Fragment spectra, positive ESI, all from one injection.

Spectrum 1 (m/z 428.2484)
m/z 428.250 (31) [C19H34N5O6+ precursor] m/z 426.084 (4) m/z 413.150 (3)
m/z 411.123 (4) m/z 391.225 (3) m/z 299.031 (5)
m/z 291.160 (5) m/z 256.132 (4) m/z 245.128 (17)
m/z 244.130 (100) [C10H18N3O4+ (C9H16N2O2 lost)] m/z 227.104 (7) m/z 226.110 (6)
m/z 194.094 (5) [C14H12N+] m/z 183.107 (5) [C4H15N4O4+] m/z 183.062 (5) [C4H11N2O6+]
m/z 126.978 (4)
Result: Likely formula C19H33N5O6 ([M+H]+, ion C19H34N5O6+). Class: Polypeptides. Estimated probability 0.92. tR 110 s.
Possible structures for C19H33N5O6 [M+H]+ (probability): CCC(C)C(NC(=O)C(C)N)C(=O)N1CCCC1C(=O)NC(CCC(N)=O)C(=O)O (in silico) 0.14; CC(C)CC(NC(=O)C(C)N)C(=O)N1CCCC1C(=O)NC(CCC(N)=O)C(=O)O (in silico) 0.09; something else 0.77

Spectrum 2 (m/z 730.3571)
m/z 730.357 (100) [C35H52N7O8S+ precursor] m/z 728.391 (8) m/z 686.406 (2)
m/z 488.287 (11) m/z 488.200 (4) m/z 487.202 (2)
m/z 483.250 (2) m/z 459.212 (7) m/z 391.236 (3)
m/z 341.141 (3) m/z 340.130 (9) m/z 339.205 (3)
m/z 337.223 (2) m/z 313.155 (2) m/z 312.140 (3)
m/z 285.098 (3) m/z 278.145 (3) m/z 257.092 (3)
m/z 256.163 (2) m/z 245.173 (7) m/z 245.133 (3)
m/z 244.164 (77) [C11H22N3O3+] m/z 244.090 (4) m/z 227.142 (2)
m/z 226.159 (7) m/z 217.132 (10) [C13H17N2O+] m/z 159.104 (3)
m/z 115.082 (3)
Result: Likely formula C35H51N7O8S ([M+H]+, ion C35H52N7O8S+). Estimated probability 0.90. tR 178 s.
Possible structures for C35H51N7O8S [M+H]+ (probability): CSCCC(NC(=O)C1CCC(=O)N1)C(=O)N1CCCC1C(=O)NC(Cc1ccccc1)C(=O)N1CCCC1C(=O)NC(CCCCN)C(=O)O (in silico) 0.23; something else 0.77

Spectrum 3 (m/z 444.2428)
m/z 444.240 (18) [C19H34N5O7+ precursor] m/z 442.254 (4) m/z 401.274 (5)
m/z 400.814 (5) m/z 361.029 (5) m/z 335.091 (3)
m/z 281.096 (4) m/z 263.105 (6) m/z 248.933 (7)
m/z 245.132 (26) m/z 244.128 (100) [C10H18N3O4+] m/z 244.079 (13)
m/z 243.026 (4) m/z 241.929 (5) m/z 231.121 (16)
m/z 230.112 (27) [C9H16N3O4+] m/z 227.099 (8) [C5H15N4O6+] m/z 197.116 (6) [C11H17O3+]
m/z 173.129 (8) [C8H17N2O2+] m/z 148.996 (7) m/z 147.077 (9) [C5H11N2O3+]
m/z 133.061 (6) [C4H9N2O3+] m/z 130.016 (8)
Result: Likely formula C19H33N5O7 ([M+H]+, ion C19H34N5O7+). Estimated probability 0.92. tR 107 s.
Possible structures for C19H33N5O7 [M+H]+ (probability): CCC(C)C(NC(=O)C(N)CO)C(=O)N1CCCC1C(=O)NC(CCC(N)=O)C(=O)O (in silico) 0.09; CC(C)CC(NC(=O)C(N)CO)C(=O)N1CCCC1C(=O)NC(CCC(N)=O)C(=O)O (in silico) 0.06; something else 0.85

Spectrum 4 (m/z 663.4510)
m/z 663.453 (91) [C42H64O4P+ precursor] m/z 609.389 (6) m/z 608.392 (17)
m/z 607.385 (49) [C38H56O4P+ (C4H8 lost)] m/z 561.880 (4) m/z 553.334 (5)
m/z 552.331 (21) m/z 551.326 (51) [C34H48O4P+ (C8H16 lost)] m/z 536.290 (3)
m/z 497.535 (3) m/z 496.270 (23) m/z 495.267 (100) [C30H40O4P+ (C12H24 lost)]
m/z 495.176 (4) m/z 440.204 (10) m/z 439.205 (42) [C26H32O4P+]
m/z 439.128 (6) m/z 439.008 (4) m/z 395.067 (3)
m/z 384.144 (7) m/z 383.141 (53) [C22H24O4P+] m/z 363.168 (3)
m/z 329.084 (6) m/z 328.086 (16) m/z 327.076 (34)
m/z 277.191 (4) m/z 251.042 (17) m/z 230.076 (3)
m/z 193.169 (3)
Result: Likely formula C42H63O4P ([M+H]+, ion C42H64O4P+). Class: Organic phosphoric acids and derivatives. Estimated probability 0.89. tR 553 s.
Possible structures for C42H63O4P [M+H]+ (probability): Tris(2,4-di-tert-butylphenyl)phosphate, CC(C)(C)c1ccc(OP(=O)(Oc2ccc(C(C)(C)C)cc2C(C)(C)C)Oc2ccc(C(C)(C)C)cc2C(C)(C)C)c(C(C)(C)C)c1 0.22; something else 0.78

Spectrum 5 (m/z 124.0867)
m/z 124.086 (100) [C6H10N3+ precursor] m/z 107.061 (4) [C6H7N2+ (NH3 lost)] m/z 96.038 (1)
Result: Ion formula C6H10N3+; adduct and structure open. May be an in-source fragment. Estimated probability 0.93. tR 594 s.

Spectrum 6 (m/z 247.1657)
m/z 207.846 (3) m/z 193.125 (10) m/z 165.113 (8) [C8H13N4+ (C4H6N2 lost)]
m/z 149.092 (10) m/z 125.086 (8) m/z 124.087 (100) [C6H10N3+ (C6H9N3 lost)]
m/z 83.060 (14) [C4H7N2+ (C8H12N4 lost)]
Result: Ion formula C12H19N6+; adduct and structure open. Estimated probability 0.99. tR 455 s.

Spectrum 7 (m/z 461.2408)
m/z 458.287 (2) m/z 414.093 (2) m/z 330.147 (3)
m/z 295.143 (3) m/z 268.148 (2) m/z 250.147 (2)
m/z 244.121 (2) m/z 230.158 (12) m/z 229.154 (100) [C11H21N2O3+]
m/z 205.102 (8) m/z 183.148 (3) m/z 157.097 (4)
m/z 131.120 (2)
Result: Likely formula C20H36N4O6S ([M+H]+, ion C20H37N4O6S+). Class: Carboxylic acids and derivatives. Estimated probability 0.94. tR 159 s.
Possible structures for C20H36N4O6S [M+H]+ (probability): CCC(C)C(NC(=O)C1CCCN1C(=O)C(CCSC)NC(=O)C(N)C(C)O)C(=O)O (in silico) 0.13; CSCCC(NC(=O)C(N)C(C)O)C(=O)N1CCCC1C(=O)NC(CC(C)C)C(=O)O (in silico) 0.06; something else 0.81

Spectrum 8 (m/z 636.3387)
m/z 636.340 (64) [C34H46N5O7+ precursor] m/z 522.291 (5) m/z 521.275 (16) [C29H37N4O5+ (C5H9NO2 lost)]
m/z 505.221 (3) m/z 493.264 (5) m/z 391.184 (4)
m/z 379.195 (4) m/z 377.184 (13) m/z 376.185 (58)
m/z 376.103 (3) m/z 358.212 (10) m/z 351.203 (3)
m/z 342.178 (3) m/z 332.126 (3) m/z 279.133 (16) [C14H19N2O4+]
m/z 263.132 (5) m/z 262.171 (4) m/z 262.127 (22)
m/z 261.158 (18) [C15H21N2O2+] m/z 261.123 (73) [C14H17N2O3+] m/z 244.129 (3)
m/z 233.161 (18) [C9H21N4O3+] m/z 233.127 (100) [C13H17N2O2+] m/z 230.121 (3)
m/z 193.133 (3) m/z 136.083 (3) m/z 120.079 (3)
m/z 116.069 (4) [C5H10NO2+]
Result: Likely formula C34H45N5O7 ([M+H]+, ion C34H46N5O7+). Estimated probability 0.96. tR 191 s.
Possible structures for C34H45N5O7 [M+H]+ (probability): CCC(C)C(NC(=O)C(N)Cc1ccccc1)C(=O)N1CCCC1C(=O)NC(Cc1ccc(O)cc1)C(=O)N1CCCC1C(=O)O (in silico) 0.07; CC(C)CC(NC(=O)C(N)Cc1ccccc1)C(=O)N1CCCC1C(=O)NC(Cc1ccc(O)cc1)C(=O)N1CCCC1C(=O)O (in silico) 0.05; something else 0.88

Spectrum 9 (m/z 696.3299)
m/z 696.333 (100) [C32H47N7NaO9+ precursor] m/z 651.311 (8) [C31H44N6NaO8+ (CH3NO lost)] m/z 569.280 (10)
m/z 568.270 (14) m/z 568.152 (9) m/z 540.298 (11)
m/z 538.207 (5) m/z 520.542 (6) m/z 506.269 (6)
m/z 505.251 (5) m/z 504.254 (6) m/z 481.204 (6)
m/z 425.210 (15) m/z 409.235 (5) m/z 362.160 (6)
m/z 329.229 (6) m/z 323.167 (6) m/z 308.160 (7)
m/z 307.172 (8) m/z 283.111 (5) m/z 267.161 (6) [C16H19N4+]
m/z 261.118 (6) m/z 249.081 (9) m/z 244.128 (7)
m/z 237.114 (6) [C14H13N4+] m/z 216.100 (6) m/z 200.087 (5)
m/z 183.145 (5) [C8H20N2NaO+]
Result: Likely formula C32H47N7O9 ([M+Na]+, ion C32H47N7NaO9+). This ion alone may not settle the call. Estimated probability 0.92. tR 141 s.

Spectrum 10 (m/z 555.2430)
m/z 555.245 (14) [C28H35N4O8+ precursor] m/z 553.335 (59) m/z 422.205 (2)
m/z 409.196 (3) m/z 408.253 (3) m/z 379.747 (3)
m/z 376.965 (2) m/z 369.243 (2) m/z 338.008 (2)
m/z 303.010 (2) m/z 294.185 (2) m/z 284.152 (5)
m/z 277.162 (2) m/z 264.200 (3) m/z 246.119 (8)
m/z 245.239 (2) m/z 245.112 (100) [C10H17N2O5+] m/z 245.059 (4)
m/z 244.127 (49) [C10H18N3O4+] m/z 236.221 (3) m/z 227.120 (3)
m/z 212.153 (3) m/z 211.144 (19) [C11H19N2O2+] m/z 184.149 (3)
m/z 183.145 (5) m/z 170.134 (3) m/z 169.131 (6)
m/z 147.078 (5)
Result: Likely formula C28H34N4O8 ([M+H]+, ion C28H35N4O8+). Class: Polypeptides. Estimated probability 0.93. tR 146 s.
Possible structures for C28H34N4O8 [M+H]+ (probability): NC(Cc1ccccc1)C(=O)NC(Cc1ccc(O)cc1)C(=O)N1CCCC1C(=O)NC(CCC(=O)O)C(=O)O (in silico) 0.21; something else 0.79

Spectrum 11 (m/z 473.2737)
m/z 473.274 (60) [C25H37N4O5+ precursor] m/z 376.221 (6) [C20H30N3O4+ (C5H7NO lost)] m/z 246.134 (4) [C11H20NO5+]
m/z 245.128 (9) [C14H17N2O2+] m/z 230.157 (10) m/z 229.153 (100) [C11H21N2O3+]
m/z 218.134 (2) m/z 217.137 (7) m/z 183.142 (3)
m/z 116.070 (2)
Result: Likely formula C25H36N4O5 ([M+H]+, ion C25H37N4O5+). Class: Polypeptides. Estimated probability 0.97. tR 188 s.
Possible structures for C25H36N4O5 [M+H]+ (probability): CCC(C)C(NC(=O)C1CCCN1C(=O)C(Cc1ccccc1)NC(=O)C1CCCN1)C(=O)O (in silico) 0.19; CC(C)CC(NC(=O)C1CCCN1C(=O)C(Cc1ccccc1)NC(=O)C1CCCN1)C(=O)O (in silico) 0.03; something else 0.78

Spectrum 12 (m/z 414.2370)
m/z 414.240 (18) m/z 412.078 (5) m/z 354.866 (4)
m/z 310.935 (3) m/z 245.129 (16) m/z 244.129 (100) [C10H18N3O4+ (C8H14N2O2 lost)]
m/z 227.096 (2) m/z 226.094 (3) m/z 213.124 (11) [C10H17N2O3+]
m/z 160.076 (6) [C10H10NO+] m/z 147.072 (12) m/z 145.113 (4)
m/z 143.116 (4) m/z 140.067 (4)
Result: Likely formula C18H31N5O6 ([M+H]+, ion C18H32N5O6+). Class: Polypeptides. Estimated probability 0.97. tR 114 s.
Possible structures for C18H31N5O6 [M+H]+ (probability): CCC(C)C(NC(=O)CN)C(=O)N1CCCC1C(=O)NC(CCC(N)=O)C(=O)O (in silico) 0.15; CC(C)CC(NC(=O)CN)C(=O)N1CCCC1C(=O)NC(CCC(N)=O)C(=O)O (in silico) 0.06; something else 0.79

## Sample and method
Source: Staphylococcus aureus
Mass spectrometer: maXis
Preparation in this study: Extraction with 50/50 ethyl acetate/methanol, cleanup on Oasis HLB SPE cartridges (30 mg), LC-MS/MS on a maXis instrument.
Run details: extract: ethyl acetate/methanol 50/50, SPE Oasis HLB; material: bacterial isolate extract; clinical group: atopic dermatitis
Data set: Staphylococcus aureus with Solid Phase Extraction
